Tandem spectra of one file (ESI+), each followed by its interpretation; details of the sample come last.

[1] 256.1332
105.033 69 C7H5O+
106.035 6
135.081 90 C9H11O+
136.087 6
143.085 3
161.062 3
162.028 6
171.043 4 C11H7O2+
171.078 4
181.063 2
189.055 11
190.026 8
199.077 4
201.054 4
205.051 26
212.046 5
217.052 10
219.065 7
227.074 2
229.051 9
231.065 4
234.094 4
234.950 4
237.031 3
237.102 3
244.073 4
252.948 4
256.133 100 C16H18NO2+ (precursor)
ID: Ion formula C16H18NO2+; adduct and structure open. Class: Benzene and substituted derivatives. Confidence 1.00. Retention time: 280 s.

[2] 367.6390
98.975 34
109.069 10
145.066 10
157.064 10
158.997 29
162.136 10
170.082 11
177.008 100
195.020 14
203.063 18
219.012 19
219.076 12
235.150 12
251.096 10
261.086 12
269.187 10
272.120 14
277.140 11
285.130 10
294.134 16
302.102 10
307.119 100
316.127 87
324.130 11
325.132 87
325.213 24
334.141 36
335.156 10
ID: No confident match or formula. Retention time: 251 s.

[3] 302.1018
168.082 2
170.059 3 C11H8NO+
180.081 2 C13H10N+
181.087 4 C10H13O3+
182.096 1 C13H12N+
184.111 2 C13H14N+
196.112 2 C14H14N+
198.051 2
213.075 2 C10H13O5+
226.053 3
226.124 3
236.139 1
239.056 1
241.073 9
242.079 1
244.056 2
257.061 1
266.153 2
267.155 1
269.067 10
270.077 1 C15H12NO4+
272.055 5 C14H10NO5+
273.059 1
284.167 2
287.079 23
288.072 1
300.087 1
302.102 100 C16H16NO5+ (precursor)
ID: Ion C16H16NO5+, likely [M+H]+ of C16H15NO5; structure open. Class: Quinolines and derivatives. Confidence 0.94. Retention time: 264 s.
Candidates for C16H15NO5 [M+H]+, with the chance of each: Citpressine I, COc1cc(O)c2c(=O)c3ccc(O)c(OC)c3n(C)c2c1 0.15; grandisine I, COc1cc(O)c2c(=O)c3ccc(OC)c(O)c3n(C)c2c1 0.05; something else 0.80

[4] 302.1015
170.058 2 C11H8NO+
197.049 1
198.053 2 C12H8NO2+
199.058 1
201.040 1
212.071 1
213.078 1
224.030 1
226.049 3 C13H8NO3+
229.033 1
241.073 11
242.074 1
244.061 2 C13H10NO4+
257.068 1
258.075 1 C14H12NO4+
259.099 1
260.094 1
269.068 10
270.071 1
271.048 1
272.055 5 C14H10NO5+
273.052 1
286.069 2 C15H12NO5+
287.078 23
288.083 2
289.085 1
300.286 1
302.101 100 C16H16NO5+ (precursor)
ID: Ion C16H16NO5+, likely [M+H]+ of C16H15NO5; structure open. Class: Quinolines and derivatives. Confidence 0.99. Retention time: 262 s.
Candidates for C16H15NO5 [M+H]+, with the chance of each: Citpressine I, COc1cc(O)c2c(=O)c3ccc(O)c(OC)c3n(C)c2c1 0.15; grandisine I, COc1cc(O)c2c(=O)c3ccc(OC)c(O)c3n(C)c2c1 0.05; something else 0.80

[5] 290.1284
130.065 18 C9H8N+
131.067 2
132.045 1
159.054 1 C9H7N2O+
161.072 5 C9H9N2O+
173.069 1
198.077 1
206.097 1 C15H12N+
231.091 1 C16H11N2+
232.103 2
233.107 20 C16H13N2+
234.111 2
247.086 1
251.069 1
273.065 1
288.087 2
290.128 100 C18H16N3O+ (precursor)
ID: Ion C18H16N3O+, likely [M+H]+ of C18H15N3O; structure open. Confidence 0.91. Retention time: 228 s.

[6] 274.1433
176.070 2
209.085 4
224.105 10 C15H14NO+
226.086 19 C14H12NO2+
227.089 3
234.947 3
241.107 2
256.133 100 C16H18NO2+
257.137 18
258.133 2
274.140 7
ID: Ion C16H20NO3+, likely [M+H]+ of C16H19NO3; structure open. Class: Quinolines and derivatives. Confidence 0.98. Retention time: 265 s.
Candidates for C16H19NO3 [M+H]+, with the chance of each: COc1c(C=CC(C)(C)O)c(=O)n(C)c2ccccc12 0.45; something else 0.55

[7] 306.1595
116.049 2
130.064 5 C9H8N+
131.073 2
132.078 3
134.059 100 C8H8NO+
135.057 3
144.044 3
146.060 3
171.090 5
175.086 3
189.102 8 C11H13N2O+
199.081 4
247.125 13
260.090 3
263.115 3
275.117 22 C18H15N2O+
282.089 2
288.148 6 C19H18N3+
304.128 4
306.158 85 C19H20N3O+ (precursor)
ID: Ion C19H20N3O+, likely [M+H]+ of C19H19N3O; structure open. Confidence 0.97. Retention time: 287 s.

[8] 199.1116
116.974 3
128.061 8
129.070 24 C10H9+
131.049 5 C9H7O+
142.074 4
143.086 9 C11H11+
144.083 3
145.064 6 C10H9O+
153.070 3 C12H9+
156.090 3
157.064 37 C11H9O+
158.073 15
159.080 3 C11H11O+
165.067 2
166.076 5
169.067 11
170.070 10
171.077 10
171.116 6 C13H15+
172.084 5
174.973 8
176.017 3
176.980 3
181.103 5
183.081 7 C13H11O+
184.087 20
185.098 3
199.111 100 C14H15O+ (precursor)
ID: Ion formula C14H15O+; adduct and structure open. Confidence 1.00. Retention time: 276 s.

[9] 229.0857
131.049 4 C9H7O+
145.065 1 C10H9O+
147.045 2 C9H7O2+
155.086 1 C12H11+
159.043 4 C10H7O2+
163.038 1
167.085 1
171.044 1
171.072 1
173.060 1 C11H9O2+
173.096 1 C12H13O+
175.039 24 C10H7O3+
176.044 1
185.058 1
186.058 2
187.038 6 C11H7O3+
187.076 2 C12H11O2+
188.039 1
188.080 1
189.052 2
201.054 3 C12H9O3+
201.092 1
210.092 1
211.073 1 C14H11O2+
213.053 1
213.072 1
214.062 2
229.086 100 C14H13O3+ (precursor)
ID: Ion formula C14H13O3+; adduct and structure open. Confidence 1.00. Retention time: 284 s.

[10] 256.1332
77.041 3
79.053 3
92.068 2
105.009 5
105.033 50 C7H5O+
105.071 3
109.097 3
119.048 2
135.080 100 C9H11O+
136.084 13
137.109 4
145.951 2
148.054 2
153.092 3
162.138 2
180.911 2
189.059 3
213.055 5
217.054 3
220.063 2
229.048 4
240.107 3
252.109 2
252.955 7
256.134 76 C16H18NO2+ (precursor)
ID: Ion formula C16H18NO2+; adduct and structure open. Class: Benzene and substituted derivatives. Confidence 1.00. Retention time: 278 s.

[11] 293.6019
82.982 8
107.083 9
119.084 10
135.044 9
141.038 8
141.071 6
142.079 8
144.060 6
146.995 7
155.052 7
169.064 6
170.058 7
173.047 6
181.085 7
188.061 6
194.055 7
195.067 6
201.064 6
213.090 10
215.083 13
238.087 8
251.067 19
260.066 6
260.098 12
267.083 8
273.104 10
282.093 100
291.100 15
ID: No annotation. Retention time: 290 s.

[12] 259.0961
131.048 4 C9H7O+
161.059 2 C10H9O2+
175.078 2
177.046 2
183.051 2
187.034 5
189.055 9 C11H9O3+
201.055 4 C12H9O3+
202.054 2
202.092 1
203.071 2 C12H11O3+
205.049 7 C11H9O4+
216.936 1
217.049 3 C12H9O4+
229.051 15 C13H9O4+
231.064 2 C13H11O4+
231.100 5 C14H15O3+
234.936 4
237.945 2
240.142 2
243.058 4
243.103 6
244.058 2
248.949 2
252.951 6
254.959 7
257.086 2
259.096 100 C15H15O4+ (precursor)
ID: Ion formula C15H15O4+; adduct and structure open. Confidence 0.97. Retention time: 242 s.

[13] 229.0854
115.054 1 C9H7+
119.049 1 C8H7O+
131.036 1
131.051 3
145.100 1 C11H13+
147.046 4
152.064 2
158.076 2
159.044 5 C10H7O2+
164.049 1
165.060 1
171.040 1
173.045 1
173.057 1
175.039 17 C10H7O3+
184.098 2
185.054 1
186.068 1
187.038 12 C11H7O3+
187.077 2
201.053 2 C12H9O3+
204.971 1
209.060 1
210.974 1
213.053 3 C13H9O3+
213.091 2
214.060 3
229.085 100 C14H13O3+ (precursor)
ID: Ion C14H13O3+, likely [M+H]+ of C14H12O3; structure open. Confidence 0.93. Retention time: 258 s.
Candidates for C14H12O3 [M+H]+, with the chance of each: Seselin, CC1(C)C=Cc2c(ccc3ccc(=O)oc23)O1 0.19; Xanthyletin, CC1(C)C=Cc2cc3ccc(=O)oc3cc2O1 0.11; something else 0.70

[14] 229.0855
131.048 1 C9H7O+
145.042 1
148.048 1
153.036 1
153.078 1
155.084 2
158.071 2
159.039 4
165.066 2
170.071 1
171.047 1
172.052 2
173.060 3 C11H9O2+
175.001 2
175.038 20 C10H7O3+
176.040 2
183.080 2 C13H11O+
186.064 3
187.037 8 C11H7O3+
187.068 1
189.054 2 C11H9O3+
201.039 1
201.095 2
205.010 1
205.048 1
213.053 4 C13H9O3+
214.064 2
229.086 100 C14H13O3+ (precursor)
ID: Ion formula C14H13O3+; adduct and structure open. Class: Coumarins and derivatives. Confidence 1.00. Retention time: 226 s.
Candidates, with the chance of each: Marmesin, CC(C)(O)C1Cc2cc3ccc(=O)oc3cc2O1 as [M+H-H2O]+ 0.06; 2-prop-1-en-2-yl-2,3-dihydrofuro[2,3-g]chromen-6-one, C=C(C)C1Cc2cc3oc(=O)ccc3cc2O1 as [M+H]+ 0.05; something else 0.89

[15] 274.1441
144.078 14
145.100 3 C11H13+
172.074 24 C11H10NO+
174.091 4 C11H12NO+
183.898 3
188.074 6
191.064 5
191.936 3
192.938 3
202.086 27 C12H12NO2+
204.101 4 C12H14NO2+
206.073 5
213.039 4
216.920 3
218.997 3
224.111 6
225.111 3
226.077 6
227.095 4
228.019 3
232.097 10 C13H14NO3+
234.951 10
236.930 3
252.971 3
256.131 17 C16H18NO2+
257.137 3
272.082 5
274.142 100 C16H20NO3+ (precursor)
ID: Ion formula C16H20NO3+; adduct and structure open. Confidence 0.98. Retention time: 284 s.

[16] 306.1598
116.049 5 C8H6N+
130.063 4
132.080 3
134.059 100 C8H8NO+
135.062 8
144.040 3
146.063 2
171.094 4
173.107 4 C11H13N2+
175.086 4 C10H11N2O+
189.102 8 C11H13N2O+
199.084 3
232.100 3
247.124 15 C17H15N2+
264.059 2
275.119 14 C18H15N2O+
276.122 3
288.144 6
291.090 6
306.160 67 C19H20N3O+ (precursor)
ID: Ion C19H20N3O+, likely [M+H]+ of C19H19N3O; structure open. Confidence 0.98. Retention time: 287 s.

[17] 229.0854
115.052 2
115.977 1
118.069 1
128.060 1
130.047 1
131.053 2
144.001 1
145.102 1 C11H13+
147.045 1
155.056 1
159.037 2
172.038 1
172.087 1
173.057 2
175.039 16 C10H7O3+
176.041 1
177.054 1 C10H9O3+
183.079 2 C13H11O+
186.064 2
187.038 11 C11H7O3+
187.083 1
201.038 1
201.057 1
204.965 2
213.050 2
214.062 3
215.066 1
229.086 100 C14H13O3+ (precursor)
ID: Ion formula C14H13O3+; adduct and structure open. Class: Coumarins and derivatives. Confidence 1.00. Retention time: 259 s.
Candidates for C14H12O3 [M+H]+, with the chance of each: angenomalin, C=C(C)C1Cc2c(ccc3ccc(=O)oc23)O1 0.10; 2-prop-1-en-2-yl-2,3-dihydrofuro[2,3-g]chromen-6-one, C=C(C)C1Cc2cc3oc(=O)ccc3cc2O1 0.07; something else 0.83

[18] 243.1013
93.025 2
131.049 5 C9H7O+
145.065 3 C10H9O+
155.058 3
157.061 2
159.043 5 C10H7O2+
167.039 3
172.085 5
173.063 5
175.039 8 C10H7O3+
176.044 2
183.080 4 C13H11O+
184.086 2
185.062 8
187.041 7
189.054 26 C11H9O3+
200.044 2
200.084 3
201.055 11 C12H9O3+
202.062 4
203.072 6 C12H11O3+
212.073 2
213.054 11 C13H9O3+
215.069 6 C13H11O3+
215.111 3
221.114 2
228.078 11
243.101 100 C15H15O3+ (precursor)
ID: Ion formula C15H15O3+; adduct and structure open. Class: Coumarins and derivatives. Confidence 1.00. Retention time: 238 s.

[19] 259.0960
169.050 5 C8H9O4+
174.054 5
183.065 9 C9H11O4+
184.050 9
184.075 10
187.040 9
187.062 5
189.050 9
189.077 9
197.045 6
201.057 8
203.070 34 C12H11O3+
212.047 8
215.059 28
216.930 5
217.038 8
226.054 5
226.125 19
227.071 10 C14H11O3+
227.116 5
229.050 14 C13H9O4+
230.079 5
231.104 5
234.952 9
243.053 7
244.062 5
245.080 67 C14H13O4+
259.095 100 C15H15O4+ (precursor)
ID: Ion formula C15H15O4+; adduct and structure open. Confidence 0.94. Retention time: 231 s.

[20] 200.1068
118.059 3
120.047 2
121.102 2
128.069 2
130.065 12 C9H8N+
131.067 4
144.082 2 C10H10N+
146.060 7 C9H8NO+
155.090 2
156.082 2
158.006 6
158.060 24 C10H8NO+
158.966 4
159.064 3
159.127 2
167.038 3
167.072 7
170.054 3
171.063 2
172.073 5
172.111 8 C12H14N+
173.040 2
176.979 5
181.110 3
182.096 15 C13H12N+
183.107 2
184.073 3
200.106 100 C13H14NO+ (precursor)
ID: Ion formula C13H14NO+; adduct and structure open. Confidence 0.99. Retention time: 284 s.
Candidates for C13H13NO [M+H]+, with the chance of each: 1,2,3,4-Tetrahydro-acridin-9-ol, Oc1c2c(nc3ccccc13)CCCC2 0.13; something else 0.87

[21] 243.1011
115.050 2
119.049 1 C8H7O+
128.068 1
131.047 4 C9H7O+
147.042 2
147.079 1 C10H11O+
153.070 2 C12H9+
155.087 2 C12H11+
156.948 1
159.043 4 C10H7O2+
160.050 2
169.070 2
173.057 7
175.041 2
177.056 2
187.037 5 C11H7O3+
188.045 2
189.055 22 C11H9O3+
197.058 2 C13H9O2+
197.094 3
200.042 1
201.054 9 C12H9O3+
203.070 11 C12H11O3+
211.069 2
213.054 2 C13H9O3+
215.066 1
227.068 2 C14H11O3+
243.101 100 C15H15O3+ (precursor)
ID: Ion formula C15H15O3+; adduct and structure open. Class: Coumarins and derivatives. Confidence 0.99. Retention time: 236 s.

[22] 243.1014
129.072 3
131.049 10 C9H7O+
133.051 2
145.065 2 C10H9O+
158.035 2
159.045 6
161.061 2
169.068 1
173.059 2 C11H9O2+
175.039 7 C10H7O3+
185.061 3
187.038 4 C11H7O3+
187.071 1
188.043 2
189.055 25 C11H9O3+
190.061 2
195.052 1
198.990 2
199.041 1
200.042 1
201.051 3
203.067 5
212.083 3
214.065 2
228.076 1
239.939 1
240.938 1
243.101 100 C15H15O3+ (precursor)
ID: Ion formula C15H15O3+; adduct and structure open. Class: Coumarins and derivatives. Confidence 1.00. Retention time: 235 s.

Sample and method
Organism: Citrus sinensis
Instrument: maXis 4G
Preparation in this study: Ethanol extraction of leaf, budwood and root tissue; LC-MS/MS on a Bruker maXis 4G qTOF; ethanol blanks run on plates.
Extract: ethanol
Material: Roots
Setting: orchard grove
Disease rating: 5
Health: Sick
Strain: Hamlin scion
Genotype: rootstock Swingle
Dataset: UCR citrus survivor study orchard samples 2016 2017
